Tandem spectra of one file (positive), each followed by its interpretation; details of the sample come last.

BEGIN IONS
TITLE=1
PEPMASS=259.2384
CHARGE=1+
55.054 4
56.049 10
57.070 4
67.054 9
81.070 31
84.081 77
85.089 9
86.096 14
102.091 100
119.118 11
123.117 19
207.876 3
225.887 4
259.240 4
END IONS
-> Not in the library, but it fragments like Lys-C9:0 (CCCCCCCCC(=O)NC(CCCCN)C(=O)O) offset by -27.9949 = -CO. Formula C14H30N2O2, [M+H]+. The link is tentative. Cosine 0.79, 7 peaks. It comes off at 6.3 min.
Peak formulas, by exact mass: 57.070 = C4H9+; 81.070 = C6H9+; 84.081 = C5H10N+; 102.091 = C5H12NO+; 119.118 = C5H15N2O+; 123.117 = C9H15+; 259.240 = precursor

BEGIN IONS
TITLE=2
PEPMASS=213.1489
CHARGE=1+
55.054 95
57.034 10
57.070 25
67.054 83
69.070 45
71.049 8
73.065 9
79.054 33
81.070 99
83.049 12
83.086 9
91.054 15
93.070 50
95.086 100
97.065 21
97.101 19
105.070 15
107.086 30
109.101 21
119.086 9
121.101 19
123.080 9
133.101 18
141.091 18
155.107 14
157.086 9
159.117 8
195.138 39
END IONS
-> Ion formula C12H21O3+; adduct and structure open. It comes off at 6.4 min.
Peak formulas, by exact mass: 55.054 = C4H7+; 57.034 = C3H5O+; 57.070 = C4H9+; 67.054 = C5H7+; 69.070 = C5H9+; 71.049 = C4H7O+; 73.065 = C4H9O+; 79.054 = C6H7+; 81.070 = C6H9+; 83.049 = C5H7O+; 83.086 = C6H11+; 91.054 = C7H7+; 93.070 = C7H9+; 95.086 = C7H11+; 97.065 = C6H9O+; 97.101 = C7H13+; 105.070 = C8H9+; 107.086 = C8H11+; 109.101 = C8H13+; 119.086 = C9H11+ loss of C3H10O3; 121.101 = C9H13+ loss of C3H8O3; 123.080 = C8H11O+ loss of C4H10O2; 133.101 = C10H13+ loss of C2H8O3; 141.091 = C8H13O2+ loss of C4H8O; 155.107 = C9H15O2+ loss of C3H6O; 157.086 = C8H13O3+ loss of C4H8; 159.117 = C12H15+ loss of 3 H2O; 195.138 = C12H19O2+ loss of H2O

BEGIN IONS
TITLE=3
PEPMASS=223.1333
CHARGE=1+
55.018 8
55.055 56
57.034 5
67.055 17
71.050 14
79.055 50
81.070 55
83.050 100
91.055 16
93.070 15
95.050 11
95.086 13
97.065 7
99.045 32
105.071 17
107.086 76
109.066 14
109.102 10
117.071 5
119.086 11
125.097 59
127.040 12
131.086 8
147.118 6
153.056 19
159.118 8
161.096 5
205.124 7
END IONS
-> Ion formula C13H19O3+; adduct and structure open. It comes off at 6.3 min.
Peak formulas, by exact mass: 55.018 = C3H3O+; 55.055 = C4H7+; 57.034 = C3H5O+; 67.055 = C5H7+; 71.050 = C4H7O+; 79.055 = C6H7+; 81.070 = C6H9+; 83.050 = C5H7O+; 91.055 = C7H7+; 93.070 = C7H9+; 95.050 = C6H7O+; 95.086 = C7H11+; 97.065 = C6H9O+; 99.045 = C5H7O2+; 105.071 = C8H9+; 107.086 = C8H11+; 109.066 = C7H9O+; 109.102 = C8H13+; 117.071 = C9H9+; 119.086 = C9H11+; 125.097 = C8H13O+ loss of C5H6O2; 127.040 = C6H7O3+ loss of C7H12; 131.086 = C10H11+ loss of C3H8O3; 161.096 = C11H13O+ loss of C2H6O2

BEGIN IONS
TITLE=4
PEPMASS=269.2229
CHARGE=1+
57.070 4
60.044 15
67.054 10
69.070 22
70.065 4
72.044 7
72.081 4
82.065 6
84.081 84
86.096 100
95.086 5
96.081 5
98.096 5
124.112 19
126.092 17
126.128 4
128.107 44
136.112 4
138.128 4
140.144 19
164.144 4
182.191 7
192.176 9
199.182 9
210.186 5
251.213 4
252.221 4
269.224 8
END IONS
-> Best ion formula, uncertain: C15H29N2O2+. This ion alone may not settle the call. It comes off at 6.4 min.
Peak formulas, by exact mass: 60.044 = C2H6NO+; 67.054 = C5H7+; 69.070 = C5H9+; 70.065 = C4H8N+; 72.044 = C3H6NO+; 82.065 = C5H8N+; 84.081 = C5H10N+; 86.096 = C5H12N+; 95.086 = C7H11+; 96.081 = C6H10N+; 98.096 = C6H12N+; 124.112 = C8H14N+; 126.092 = C7H12NO+; 128.107 = C7H14NO+; 136.112 = C9H14N+; 138.128 = C9H16N+; 140.144 = C9H18N+; 164.144 = C11H18N+; 182.191 = C12H24N+ loss of C3H5NO2; 192.176 = C13H22N+ loss of C2H7NO2; 199.182 = C11H23N2O+ loss of C4H6O; 210.186 = C13H24NO+ loss of C2H5NO; 269.224 = precursor

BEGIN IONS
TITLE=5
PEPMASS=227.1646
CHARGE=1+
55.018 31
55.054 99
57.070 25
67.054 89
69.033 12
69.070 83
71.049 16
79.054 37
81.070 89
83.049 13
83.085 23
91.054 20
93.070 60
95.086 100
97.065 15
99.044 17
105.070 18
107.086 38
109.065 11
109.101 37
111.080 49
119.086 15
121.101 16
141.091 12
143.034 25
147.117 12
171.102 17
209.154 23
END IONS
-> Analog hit: Jasmonic acid | CCC=CCC1C(=O)CCC1CC(=O)O | [M+H]+ | delta +16.0313 | +CH4. Likely C13H22O3, observed as [M+H]+. The scaffold is a hypothesis. It comes off at 6.3 min.
Peak formulas, by exact mass: 55.018 = C3H3O+; 55.054 = C4H7+; 57.070 = C4H9+; 67.054 = C5H7+; 69.033 = C4H5O+; 69.070 = C5H9+; 71.049 = C4H7O+; 79.054 = C6H7+; 81.070 = C6H9+; 83.049 = C5H7O+; 83.085 = C6H11+; 91.054 = C7H7+; 93.070 = C7H9+; 95.086 = C7H11+; 97.065 = C6H9O+; 99.044 = C5H7O2+; 105.070 = C8H9+; 107.086 = C8H11+; 109.065 = C7H9O+; 109.101 = C8H13+; 111.080 = C7H11O+; 119.086 = C9H11+; 121.101 = C9H13+; 147.117 = C11H15+ loss of C2H8O3

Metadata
Organism or sample type: Streptomyces coelicolor
Mass spectrometer: Orbitrap ID-X
Method: Orbitrap ID-X LC-MS/MS
Extract: butanol
Data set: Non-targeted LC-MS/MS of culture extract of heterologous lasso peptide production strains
